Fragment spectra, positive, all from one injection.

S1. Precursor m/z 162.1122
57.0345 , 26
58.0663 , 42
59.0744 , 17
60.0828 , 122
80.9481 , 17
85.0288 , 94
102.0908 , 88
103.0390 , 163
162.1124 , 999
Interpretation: The ion is C7H16NO3+. Eluted at 22 s.
Peak assignments: 162.1124 C7H16NO3+ precursor; 103.0390 C4H7O3+; 102.0908 C5H12NO+; 85.0288 C4H5O2+; 58.0663 C3H8N+; 57.0345 C3H5O+

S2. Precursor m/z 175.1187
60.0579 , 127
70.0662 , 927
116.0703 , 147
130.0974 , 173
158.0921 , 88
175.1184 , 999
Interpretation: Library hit: Arginine; C6H14N4O2; [M+H]+; N=C(N)NCCCC(N)C(=O)O. Eluted at 32 s.
Peak assignments: 175.1184 C6H15N4O2+ precursor; 158.0921 C6H12N3O2+; 130.0974 C5H12N3O+; 116.0703 C5H10NO2+; 70.0662 C4H8N+

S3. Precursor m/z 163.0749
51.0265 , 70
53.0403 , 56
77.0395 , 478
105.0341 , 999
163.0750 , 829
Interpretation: The ion is C10H11O2+. Eluted at 60 s.
Peak assignments: 163.0750 C10H11O2+ precursor; 105.0341 C7H5O+; 77.0395 C6H5+
Candidates, with the chance of each: Allyl benzoate, C=CCOC(=O)c1ccccc1 as [M+H]+, p=32%; Benzoylacetone, CC(=O)CC(=O)c1ccccc1 as [M+H]+, p=7%; cyclopropyl benzoate, O=C(OC1CC1)c1ccccc1 as [M+H]+, p=4%; 3-hydroxypropyl benzoate, O=C(OCCCO)c1ccccc1 as [M+H-H2O]+, p=3%; 2-hydroxypropyl benzoate, CC(O)COC(=O)c1ccccc1 as [M+H-H2O]+, p=3%; not listed, p=51%

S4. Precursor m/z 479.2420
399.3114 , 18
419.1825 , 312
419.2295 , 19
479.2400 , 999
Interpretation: The ion is C27H36NaO6+. Likely class: Steroids and steroid derivatives. Eluted at 64 s.
Peak assignments: 479.2400 C27H36NaO6+ precursor; 419.1825 C24H28NaO5+

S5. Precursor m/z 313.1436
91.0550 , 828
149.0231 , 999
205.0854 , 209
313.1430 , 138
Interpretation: The ion is C19H21O4+. Likely class: Benzene and substituted derivatives. Eluted at 66 s.
Peak assignments: 313.1430 C19H21O4+ precursor; 205.0854 C12H13O3+; 149.0231 C8H5O3+; 91.0550 C7H7+

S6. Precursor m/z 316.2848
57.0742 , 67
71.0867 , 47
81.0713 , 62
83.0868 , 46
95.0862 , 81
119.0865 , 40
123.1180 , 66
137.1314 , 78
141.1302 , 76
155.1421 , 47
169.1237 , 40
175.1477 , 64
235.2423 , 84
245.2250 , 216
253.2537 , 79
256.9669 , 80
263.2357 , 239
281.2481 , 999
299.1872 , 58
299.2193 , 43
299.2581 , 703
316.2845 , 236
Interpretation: The ion is C18H38NO3+. Eluted at 68 s.
Peak assignments: 316.2845 C18H38NO3+ precursor; 299.2581 C18H35O3+; 281.2481 C18H33O2+; 263.2357 C18H31O+; 253.2537 C17H33O+; 245.2250 C18H29+; 235.2423 C17H31+; 155.1421 C10H19O+; 137.1314 C10H17+; 119.0865 C9H11+; 95.0862 C7H11+

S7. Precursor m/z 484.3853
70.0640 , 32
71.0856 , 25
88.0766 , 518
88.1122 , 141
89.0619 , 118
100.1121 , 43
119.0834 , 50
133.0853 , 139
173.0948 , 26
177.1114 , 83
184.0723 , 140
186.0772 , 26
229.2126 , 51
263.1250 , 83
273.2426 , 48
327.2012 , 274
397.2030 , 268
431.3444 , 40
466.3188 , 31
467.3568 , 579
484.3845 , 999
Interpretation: The ion is C24H54NO8+. Eluted at 72 s.
Peak assignments: 484.3845 C24H54NO8+ precursor; 467.3568 C24H51O8+; 327.2012 C14H31O8+; 184.0723 C9H12O4+•; 177.1114 C8H17O4+; 173.0948 C12H13O+; 133.0853 C6H13O3+; 71.0856 C5H11+

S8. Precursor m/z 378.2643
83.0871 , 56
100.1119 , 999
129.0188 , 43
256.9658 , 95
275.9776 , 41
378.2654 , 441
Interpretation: C22H36NO4+; most likely C22H35NO4 as [M+H]+. No structure assigned. Eluted at 73 s.
Peak assignments: 378.2654 C22H36NO4+ precursor; 129.0188 C5H5O4+; 100.1119 C6H14N+

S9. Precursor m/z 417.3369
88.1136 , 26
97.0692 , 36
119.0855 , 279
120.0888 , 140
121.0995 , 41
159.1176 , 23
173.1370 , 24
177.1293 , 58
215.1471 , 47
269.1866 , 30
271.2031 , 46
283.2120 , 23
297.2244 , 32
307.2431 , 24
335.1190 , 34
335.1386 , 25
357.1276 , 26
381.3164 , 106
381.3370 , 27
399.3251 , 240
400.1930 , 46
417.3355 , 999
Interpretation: The ion is C27H45O3+. Eluted at 74 s.
Peak assignments: 417.3355 C27H45O3+ precursor; 399.3251 C27H43O2+; 381.3164 C27H41O+; 159.1176 C12H15+; 119.0855 C9H11+
Candidates for C27H44O3 [M+H]+, with the chance of each: 20S,23-dihydroxycholecalciferol, C=C1CCC(O)CC1=CC=C1CCCC2(C)C1CCC2C(C)(O)CC(O)CC(C)C, p=16%; Calcitriol, C=C1C(=CC=C2CCCC3(C)C2CCC3C(C)CCCC(C)(C)O)CC(O)CC1O, p=13%; Secalciferol, C=C1CCC(O)CC1=CC=C1CCCC2(C)C1CCC2C(C)CCC(O)C(C)(C)O, p=13%; Tacalcitol, C=C1C(=CC=C2CCCC3(C)C2CCC3C(C)CCC(O)C(C)C)CC(O)CC1O, p=7%; not listed, p=51%

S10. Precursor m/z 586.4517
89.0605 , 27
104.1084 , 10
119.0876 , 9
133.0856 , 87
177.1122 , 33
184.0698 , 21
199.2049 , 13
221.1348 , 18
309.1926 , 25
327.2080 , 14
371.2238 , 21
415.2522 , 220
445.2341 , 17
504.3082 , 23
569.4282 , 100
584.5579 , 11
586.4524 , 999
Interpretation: C29H64NO10+; most likely C29H60O10 as [M+NH4]+. No structure assigned. Likely class: Organooxygen compounds. Eluted at 74 s.
Peak assignments: 586.4524 C29H64NO10+ precursor; 569.4282 C29H61O10+; 415.2522 C18H39O10+; 199.2049 C13H27O+; 177.1122 C8H17O4+; 133.0856 C6H13O3+; 89.0605 C4H9O2+
Candidates for C29H60O10 [M+NH4]+, with the chance of each: CCCCCCCCCCCOCCOCCOCCOCCOCCOCCOCCOCCOCCO, p=24%; CCCCCCCCCC(C)OCCOCCOCCOCCOCCOCCOCCOCCOCCO (in silico), p=5%; not listed, p=71%

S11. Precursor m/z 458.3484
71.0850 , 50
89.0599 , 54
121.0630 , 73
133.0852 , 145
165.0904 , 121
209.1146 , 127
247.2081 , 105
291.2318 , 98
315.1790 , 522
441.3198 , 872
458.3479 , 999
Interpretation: C25H48NO6+; most likely C25H44O6 as [M+NH4]+. No structure assigned. Eluted at 91 s.
Peak assignments: 458.3479 C25H48NO6+ precursor; 441.3198 C25H45O6+; 315.1790 C16H27O6+; 165.0904 C10H13O2+; 71.0850 C5H11+
Candidates for C25H44O6 [M+NH4]+, with the chance of each: CCCCCCC(C)(C)c1ccc(OCCOCCOCCOCCOCCO)cc1, p=50%; CCCCCCCCCc1ccc(OCCOCCOCCOCCOCCO)cc1, p=6%; CCC(C)CCC(CC)c1ccc(OCCOCCOCCOCCOCCO)cc1, p=4%; CCCCCC(C)(CC)c1ccc(OCCOCCOCCOCCOCCO)cc1, p=4%; not listed, p=36%

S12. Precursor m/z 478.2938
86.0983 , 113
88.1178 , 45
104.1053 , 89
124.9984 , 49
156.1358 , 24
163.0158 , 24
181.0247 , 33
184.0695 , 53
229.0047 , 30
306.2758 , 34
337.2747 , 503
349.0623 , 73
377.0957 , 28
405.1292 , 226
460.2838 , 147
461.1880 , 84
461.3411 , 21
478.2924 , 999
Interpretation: The ion is C23H45NO7P+. Eluted at 92 s.
Peak assignments: 478.2924 C23H45NO7P+ precursor; 460.2838 C23H43NO6P+; 337.2747 C21H37O3+; 181.0247 C5H10O5P+; 163.0158 C5H8O4P+

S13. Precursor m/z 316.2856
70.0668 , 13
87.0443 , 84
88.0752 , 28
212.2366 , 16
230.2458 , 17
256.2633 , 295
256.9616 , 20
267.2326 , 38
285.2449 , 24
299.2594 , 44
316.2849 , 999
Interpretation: The ion is C18H38NO3+. Eluted at 122 s.
Peak assignments: 316.2849 C18H38NO3+ precursor; 299.2594 C18H35O3+; 267.2326 C17H31O2+; 256.2633 C16H34NO+; 230.2458 C14H32NO+; 212.2366 C14H30N+; 88.0752 C4H10NO+; 87.0443 C4H7O2+
Candidates for C18H37NO3 [M+H]+, with the chance of each: 2-[dodecyl(2-hydroxyethyl)amino]ethyl acetate, CCCCCCCCCCCCN(CCO)CCOC(C)=O, p=26%; not listed, p=74%

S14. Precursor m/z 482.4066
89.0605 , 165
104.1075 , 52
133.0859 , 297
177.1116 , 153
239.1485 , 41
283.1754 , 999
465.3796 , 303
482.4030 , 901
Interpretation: C25H56NO7+; most likely C25H52O7 as [M+NH4]+. No structure assigned. Likely class: Organooxygen compounds. Eluted at 122 s.
Peak assignments: 482.4030 C25H56NO7+ precursor; 465.3796 C25H53O7+; 283.1754 C12H27O7+; 239.1485 C10H23O6+
Candidates for C25H52O7 [M+NH4]+, with the chance of each: CCCCCCCCCCCCCOCCOCCOCCOCCOCCOCCO, p=22%; CCCCCCCCCCCC(C)OCCOCCOCCOCCOCCOCCO (in silico), p=10%; not listed, p=68%

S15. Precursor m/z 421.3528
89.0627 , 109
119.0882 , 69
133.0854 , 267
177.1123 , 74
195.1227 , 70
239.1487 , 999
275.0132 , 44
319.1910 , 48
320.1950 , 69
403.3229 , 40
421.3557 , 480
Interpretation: C23H49O6+; most likely C23H48O6 as [M+H]+. No structure assigned. Likely class: Organooxygen compounds. Eluted at 127 s.
Peak assignments: 421.3557 C23H49O6+ precursor; 239.1487 C10H23O6+; 195.1227 C8H19O5+
Candidates for C23H48O6 [M+H]+, with the chance of each: 2-[2-[2-[2-(2-tridecoxyethoxy)ethoxy]ethoxy]ethoxy]ethanol, CCCCCCCCCCCCCOCCOCCOCCOCCOCCO, p=8%; CCCCCCCCCCCC(C)OCCOCCOCCOCCOCCO (in silico), p=4%; not listed, p=88%

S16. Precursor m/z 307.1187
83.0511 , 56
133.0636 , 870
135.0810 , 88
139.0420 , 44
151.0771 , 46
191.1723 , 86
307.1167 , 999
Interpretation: The ion is C16H19O6+. Eluted at 132 s.
Peak assignments: 307.1167 C16H19O6+ precursor; 135.0810 C9H11O+; 133.0636 C9H9O+

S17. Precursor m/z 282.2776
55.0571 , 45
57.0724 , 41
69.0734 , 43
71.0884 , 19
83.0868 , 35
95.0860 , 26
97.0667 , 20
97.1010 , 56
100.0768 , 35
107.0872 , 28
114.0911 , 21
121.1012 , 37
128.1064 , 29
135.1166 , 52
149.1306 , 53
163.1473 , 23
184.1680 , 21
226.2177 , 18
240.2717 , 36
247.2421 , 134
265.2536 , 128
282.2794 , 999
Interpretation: C18H36NO+; most likely C18H35NO as [M+H]+. No structure assigned. Eluted at 162 s.
Peak assignments: 282.2794 C18H36NO+ precursor; 265.2536 C18H33O+; 247.2421 C18H31+; 226.2177 C14H28NO+; 184.1680 C11H22NO+; 135.1166 C10H15+; 128.1064 C7H14NO+; 121.1012 C9H13+; 114.0911 C6H12NO+; 100.0768 C5H10NO+; 97.1010 C7H13+; 95.0860 C7H11+

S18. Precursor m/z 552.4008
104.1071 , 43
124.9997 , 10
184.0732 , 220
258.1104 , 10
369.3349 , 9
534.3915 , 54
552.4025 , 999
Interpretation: Fragments are those of a lysophosphatidylcholine. Mass fits LPC 20:0, C28H58NO7P, as [M+H]+. Eluted at 163 s.
Peak assignments: 552.4025 C28H59NO7P+ precursor; 534.3915 C28H57NO6P+; 369.3349 C23H45O3+; 184.0732 C5H15NO4P+; 124.9997 C2H6O4P+; 104.1071 C5H14NO+

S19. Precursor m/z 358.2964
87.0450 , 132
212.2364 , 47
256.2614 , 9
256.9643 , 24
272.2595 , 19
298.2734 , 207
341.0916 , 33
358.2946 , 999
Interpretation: The ion is C20H40NO4+. Eluted at 173 s.
Peak assignments: 358.2946 C20H40NO4+ precursor; 298.2734 C18H36NO2+; 272.2595 C16H34NO2+; 256.2614 C16H34NO+; 212.2364 C14H30N+; 87.0450 C4H7O2+

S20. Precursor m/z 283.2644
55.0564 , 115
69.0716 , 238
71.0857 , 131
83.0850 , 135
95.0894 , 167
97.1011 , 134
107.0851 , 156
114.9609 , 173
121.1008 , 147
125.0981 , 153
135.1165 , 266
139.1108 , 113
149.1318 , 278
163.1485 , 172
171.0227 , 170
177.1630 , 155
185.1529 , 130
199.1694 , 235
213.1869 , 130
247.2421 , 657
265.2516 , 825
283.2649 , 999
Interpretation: The ion is C18H35O2+. Eluted at 185 s.
Peak assignments: 283.2649 C18H35O2+ precursor; 265.2516 C18H33O+; 247.2421 C18H31+; 199.1694 C12H23O2+; 185.1529 C11H21O2+; 149.1318 C11H17+; 139.1108 C9H15O+; 135.1165 C10H15+; 121.1008 C9H13+; 107.0851 C8H11+; 97.1011 C7H13+; 83.0850 C6H11+; 71.0857 C5H11+

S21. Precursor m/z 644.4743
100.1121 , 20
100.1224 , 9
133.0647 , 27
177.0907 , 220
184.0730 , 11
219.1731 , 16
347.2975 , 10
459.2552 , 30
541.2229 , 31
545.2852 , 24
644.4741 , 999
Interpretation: The ion is C35H66NO9+. Eluted at 204 s.
Peak assignments: 644.4741 C35H66NO9+ precursor; 459.2552 C23H39O9+; 219.1731 C15H23O+; 177.0907 C11H13O2+; 133.0647 C9H9O+

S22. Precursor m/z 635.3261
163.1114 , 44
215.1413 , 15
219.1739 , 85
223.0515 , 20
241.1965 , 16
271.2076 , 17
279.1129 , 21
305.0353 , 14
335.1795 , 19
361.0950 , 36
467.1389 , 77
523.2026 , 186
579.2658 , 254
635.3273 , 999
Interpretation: Unknown. Eluted at 225 s.

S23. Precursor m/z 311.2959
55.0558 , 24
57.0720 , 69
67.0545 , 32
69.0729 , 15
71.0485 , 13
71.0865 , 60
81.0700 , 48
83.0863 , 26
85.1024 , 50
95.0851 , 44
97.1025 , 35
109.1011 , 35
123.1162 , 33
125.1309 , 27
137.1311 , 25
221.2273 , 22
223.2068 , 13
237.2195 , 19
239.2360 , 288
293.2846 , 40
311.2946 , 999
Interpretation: The ion is C20H39O2+. Eluted at 237 s.
Peak assignments: 311.2946 C20H39O2+ precursor; 293.2846 C20H37O+; 239.2360 C16H31O+; 237.2195 C16H29O+; 223.2068 C15H27O+; 221.2273 C16H29+; 137.1311 C10H17+; 123.1162 C9H15+; 109.1011 C8H13+; 95.0851 C7H11+; 83.0863 C6H11+; 81.0700 C6H9+; 71.0865 C5H11+; 71.0485 C4H7O+; 67.0545 C5H7+

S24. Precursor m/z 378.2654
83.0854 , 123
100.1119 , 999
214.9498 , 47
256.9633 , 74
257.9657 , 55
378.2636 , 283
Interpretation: C22H36NO4+; most likely C22H35NO4 as [M+H]+. No structure assigned. Eluted at 240 s.
Peak assignments: 378.2636 C22H36NO4+ precursor; 100.1119 C6H14N+; 83.0854 C6H11+

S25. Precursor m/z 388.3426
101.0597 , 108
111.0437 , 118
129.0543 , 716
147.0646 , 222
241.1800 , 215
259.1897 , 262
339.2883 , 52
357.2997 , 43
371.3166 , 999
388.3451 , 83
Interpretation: The ion is C22H46NO4+. Likely class: Fatty Acyls. Eluted at 250 s.
Peak assignments: 388.3451 C22H46NO4+ precursor; 371.3166 C22H43O4+; 357.2997 C21H41O4+; 339.2883 C21H39O3+; 259.1897 C14H27O4+; 147.0646 C6H11O4+; 129.0543 C6H9O3+; 111.0437 C6H7O2+; 101.0597 C5H9O2+

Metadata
Run type: pooled QC
Title: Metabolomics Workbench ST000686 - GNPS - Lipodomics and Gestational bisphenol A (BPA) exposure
